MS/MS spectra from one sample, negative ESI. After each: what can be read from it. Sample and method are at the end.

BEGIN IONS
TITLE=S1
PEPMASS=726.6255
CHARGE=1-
680.6174 100 C42H82NO5- (loss of CH2O2)
681.6218 40
383.3560 17 C27H45N-•
682.6222 11
426.3927 10 C26H52NO3-
337.3465 10 C23H45O-
338.3473 9
438.3965 8 C27H52NO3-
384.3594 6
681.7193 5
253.2179 3
282.2532 3
683.6177 3
382.3711 2
265.2160 2
439.4063 2
427.3994 2
365.3336 2
END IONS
The ion is C43H84NO7-. Class: Sphingolipids. Confidence 1.00. It comes off at 5.7 min. Collision energy 20.

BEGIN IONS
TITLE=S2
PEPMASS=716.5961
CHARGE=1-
680.6170 100 C42H82NO5- (loss of HCl)
681.6205 51
716.5996 40 C42H83ClNO5- precursor
383.3572 16 C27H45N-•
426.3946 10 C26H52NO3-
439.3868 8
438.3949 8 C27H52NO3-
384.3605 8
338.3472 6
682.6367 5
337.3506 4
408.3952 3
267.2519 3
365.3441 3
662.6121 2
265.2206 2
677.9836 2
683.6289 2
END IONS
Ion C42H83ClNO5-, likely [M+Cl]- of C42H83NO5; structure open. Class: Sphingolipids. Confidence 0.93. It comes off at 5.8 min. Collision energy 20.

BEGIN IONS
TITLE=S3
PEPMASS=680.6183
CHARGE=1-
680.6198 100 C42H82NO5- precursor
383.3549 41 C24H47O3-
337.3481 27 C23H45O-
426.3922 14
438.3877 13
384.3580 10
253.2138 9
382.3717 6
338.3533 6
265.2193 6
427.3928 4
365.3422 4 C24H45O2-
439.3866 3
408.3842 3 C26H50NO2-
662.6062 3 C42H80NO4- (loss of H2O)
378.3749 3 C25H48NO-
644.6124 2
424.3819 2 C26H50NO3-
END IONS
[M-H]- of Cer 42:1;O4, C42H83NO5. This ion alone may not settle the call. Confidence 0.90. It comes off at 5.8 min. Collision energy 20.

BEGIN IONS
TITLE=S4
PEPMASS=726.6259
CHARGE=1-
680.6219 100 C42H82NO5- (loss of CH2O2)
681.6215 56
383.3582 18
682.6266 12
337.3435 11
426.3903 10
438.4007 7
382.3608 5
681.8364 3
265.2160 3 C17H29O2-
439.3987 2
427.4052 2
365.3344 2
253.2184 2 C16H29O2-
440.4040 2
END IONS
Lipid Cer 42:1;O4 (C42H83NO5, [M+HCOO]-), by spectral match. Only the total of carbons and double bonds is known. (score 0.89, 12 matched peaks). It comes off at 5.8 min. Collision energy 20.

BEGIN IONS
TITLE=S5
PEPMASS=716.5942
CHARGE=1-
680.6193 100 C42H82NO5- (loss of HCl)
681.6266 48
716.5935 38 C42H83ClNO5- precursor
383.3510 11 C24H47O3-
426.3981 9
682.6149 9
337.3417 9
337.3655 5
438.4096 4
681.8875 4
683.6154 3
427.3978 3
384.3593 3
253.2158 3
427.3302 3
329.9792 2
END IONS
Ion C42H83ClNO5-, likely [M+Cl]- of C42H83NO5; structure open. Class: Sphingolipids. Confidence 0.94. It comes off at 5.8 min. Collision energy 20.

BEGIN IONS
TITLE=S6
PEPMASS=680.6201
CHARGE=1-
680.6201 100 C42H82NO5- precursor
383.3549 32 C24H47O3-
337.3451 25
426.3926 15 C26H52NO3-
438.3934 11 C27H52NO3-
253.2144 8
265.2188 7 C17H29O2-
384.3512 6
338.3491 6
382.3672 5 C24H48NO2-
427.4008 4
439.3987 4
365.3388 3
644.5906 3
408.3847 3 C26H50NO2-
378.3802 2
662.6108 2 C42H80NO4- (loss of H2O)
266.2207 2
END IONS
Ion C42H82NO5-, likely [M-H]- of C42H83NO5; structure open. Confidence 0.99. It comes off at 5.8 min. Collision energy 20.

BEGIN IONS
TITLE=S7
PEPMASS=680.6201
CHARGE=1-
680.6218 100 C42H82NO5- precursor
383.3524 31 C24H47O3-
337.3493 18 C23H45O-
426.3962 12 C26H52NO3-
438.3969 9 C27H52NO3-
253.2178 7 C16H29O2-
338.3500 6
265.2181 6 C17H29O2-
384.3583 6
427.3977 5
439.3963 5
382.3734 4
365.3398 4
662.6089 3 C42H80NO4- (loss of H2O)
408.3931 2
266.2196 2
282.2424 2 C17H32NO2-
425.3861 2
END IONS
Ion C42H82NO5-, likely [M-H]- of C42H83NO5; structure open. Class: Sphingolipids. Confidence 0.98. It comes off at 5.8 min. Collision energy 20.

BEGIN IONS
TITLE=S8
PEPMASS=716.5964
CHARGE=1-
680.6193 100 C42H82NO5- (loss of HCl)
681.6272 55
716.5973 31 C42H83ClNO5- precursor
426.3924 9
365.3352 7
253.2187 7 C16H29O2-
682.6339 5
337.3515 5
384.3518 5
682.5967 4
265.2190 4
337.3297 4
383.3621 3
269.2446 3
383.3315 3
662.5936 2
440.4070 2
END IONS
[M+Cl]- of Cer 42:1;O4, C42H83NO5. This ion alone may not settle the call. Confidence 0.90. It comes off at 5.8 min. Collision energy 20.

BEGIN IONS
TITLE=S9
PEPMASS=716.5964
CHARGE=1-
680.6217 100 C42H82NO5- (loss of HCl)
681.6269 33
438.3832 10
337.3488 7 C23H45O-
682.6249 7
426.3996 6
383.3589 4
265.2122 3
337.7466 3
681.4855 3
662.6220 2
382.3826 2
427.3799 2
279.2254 2
424.3559 2
END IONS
Ion C42H83ClNO5-, likely [M+Cl]- of C42H83NO5; structure open. Class: Sphingolipids. Confidence 0.93. It comes off at 5.8 min. Collision energy 20.

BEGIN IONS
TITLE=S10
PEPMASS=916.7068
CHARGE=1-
870.7024 100 C50H96NO10- (loss of CH2O2)
871.7136 72
466.4286 24 C29H56NO3-
902.8015 19
872.7075 13
467.4306 13
179.0591 9
840.6696 9
212.0285 4
482.4995 3
873.7217 3
603.2688 3
340.9626 3
612.4791 3
101.0210 2
612.3903 2
690.6426 2
411.3710 2
END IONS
The ion is C51H98NO12-. Confidence 1.00. It comes off at 5.8 min. Collision energy 20.

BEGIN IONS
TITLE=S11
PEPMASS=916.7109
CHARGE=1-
870.7010 100 C50H96NO10- (loss of CH2O2)
871.7133 37
466.4235 29 C29H56NO3-
179.0517 11
872.7282 9
873.7058 9 C50H97O11- (loss of HNCO)
125.0263 8
101.0200 6
106.9722 6
281.2542 6
277.2100 5
179.0634 5
855.6762 5
872.6599 5
161.0448 5 C6H9O5-
467.4247 5
545.3723 5 C29H53O9-
119.0357 5 C4H7O4-
END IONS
The ion is C51H98NO12-. Confidence 1.00. It comes off at 5.8 min. Collision energy 20.

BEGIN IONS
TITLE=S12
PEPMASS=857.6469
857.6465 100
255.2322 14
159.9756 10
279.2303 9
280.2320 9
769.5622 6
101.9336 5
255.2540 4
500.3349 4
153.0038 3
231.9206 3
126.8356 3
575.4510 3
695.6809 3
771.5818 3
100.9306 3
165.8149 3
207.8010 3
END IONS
Not annotated. It comes off at 5.9 min. Collision energy 20.

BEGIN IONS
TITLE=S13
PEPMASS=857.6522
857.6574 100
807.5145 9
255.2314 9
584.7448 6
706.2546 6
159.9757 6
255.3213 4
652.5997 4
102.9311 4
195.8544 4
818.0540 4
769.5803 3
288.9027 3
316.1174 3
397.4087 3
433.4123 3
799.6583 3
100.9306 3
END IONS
Unknown. It comes off at 5.9 min. Collision energy 20.

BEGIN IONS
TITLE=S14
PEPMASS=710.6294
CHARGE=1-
664.6244 100 C42H82NO4- (loss of CH2O2)
665.6348 45
410.3979 30 C26H52NO2-
422.4057 13
367.3679 8
265.2221 8
411.4017 7
366.3725 6 C24H48NO-
423.4066 5
666.6307 5
392.3935 4
367.3531 4
368.3345 4
408.3922 4
628.6107 3
646.6091 3
647.6276 2
366.4048 2
END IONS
The ion is C43H84NO6-. Class: Sphingolipids. Confidence 1.00. It comes off at 6.0 min. Collision energy 20.

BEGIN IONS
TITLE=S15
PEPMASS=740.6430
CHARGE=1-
694.6354 100 C43H84NO5- (loss of CH2O2)
397.3694 59 C25H49O3-
695.6440 51
452.4195 10
396.3941 10
440.4053 8
695.8144 7
676.5972 6
351.3569 6
277.2058 5
393.3726 5 C26H49O2-
663.6136 5
399.3753 4
378.1993 4
251.2128 4
637.0547 4
265.2194 3
351.3759 3
END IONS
The ion is C44H86NO7-. Class: Sphingolipids. Confidence 0.98. It comes off at 6.0 min. Collision energy 20.

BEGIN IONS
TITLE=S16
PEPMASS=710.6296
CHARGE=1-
664.6251 100 C42H82NO4- (loss of CH2O2)
665.6268 48
422.3972 22
410.4012 22 C26H52NO2-
367.3598 19 C24H47O2-
265.2157 14 C17H29O2-
411.4075 7
628.6100 6
666.6412 6 C42H84NO4- (loss of CO2)
646.6123 5 C42H80NO3- (loss of CH2O2 + H2O)
423.4015 5
408.3880 4
366.3786 4
629.5593 3
266.2101 2
END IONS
The ion is C43H84NO6-. Confidence 1.00. It comes off at 6.0 min. Collision energy 20.

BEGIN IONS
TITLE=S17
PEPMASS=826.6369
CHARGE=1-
279.2322 100 C18H31O2-
826.6366 67 C47H89NO8P- precursor
367.3560 43 C24H47O2-
280.2352 19
368.3629 8
564.4058 4
END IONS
[M-H]- of PE 18:2_24:0, C47H90NO8P (rule-based lipid annotation). Chain lengths come from the fragments; sn-positions and double-bond positions are open. It comes off at 6.0 min. Collision energy 20.

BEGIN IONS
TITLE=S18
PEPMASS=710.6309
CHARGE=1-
664.6231 100 C42H82NO4- (loss of CH2O2)
665.6256 74
410.3993 37 C26H52NO2-
422.4065 25
367.3515 19
408.3770 19
411.4086 15
367.3773 14
366.3753 13 C24H48NO-
423.4050 12
666.6354 12
265.2161 11 C17H29O2-
424.4135 6
647.6230 6
393.3951 5
253.2169 5 C16H29O2-
254.2247 5
368.3546 5
END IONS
The ion is C43H84NO6-. Confidence 1.00. It comes off at 6.0 min. Collision energy 20.

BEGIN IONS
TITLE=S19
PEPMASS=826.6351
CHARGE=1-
279.2320 100 C18H31O2-
826.6341 52 C47H89NO8P- precursor
367.3603 34 C24H47O2-
280.2344 15
368.3544 8 C23H46NO2-
564.4094 5
565.4023 3
196.0378 3
END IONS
Lipid: PE 18:2_24:0 (C47H90NO8P, [M-H]-). It comes off at 6.0 min. Collision energy 20.

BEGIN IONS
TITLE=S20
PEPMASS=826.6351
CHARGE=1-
279.2328 100 C18H31O2-
826.6289 82 C47H89NO8P- precursor
367.3563 40 C24H47O2-
280.2336 20
368.3617 6
564.3843 4
END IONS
Lipid: PE 18:2_24:0 (C47H90NO8P, [M-H]-). Chain lengths come from the fragments; sn-positions and double-bond positions are open. It comes off at 6.0 min. Collision energy 20.

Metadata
Listed for the study as a whole: Arabidopsis thaliana, Oryza sativa, Solanum melongena, blank sample
Acquired on: Waters XEVO-G2QTOF
Dataset: A lipidome atlas in MS-DIAL 4 (Plants study)
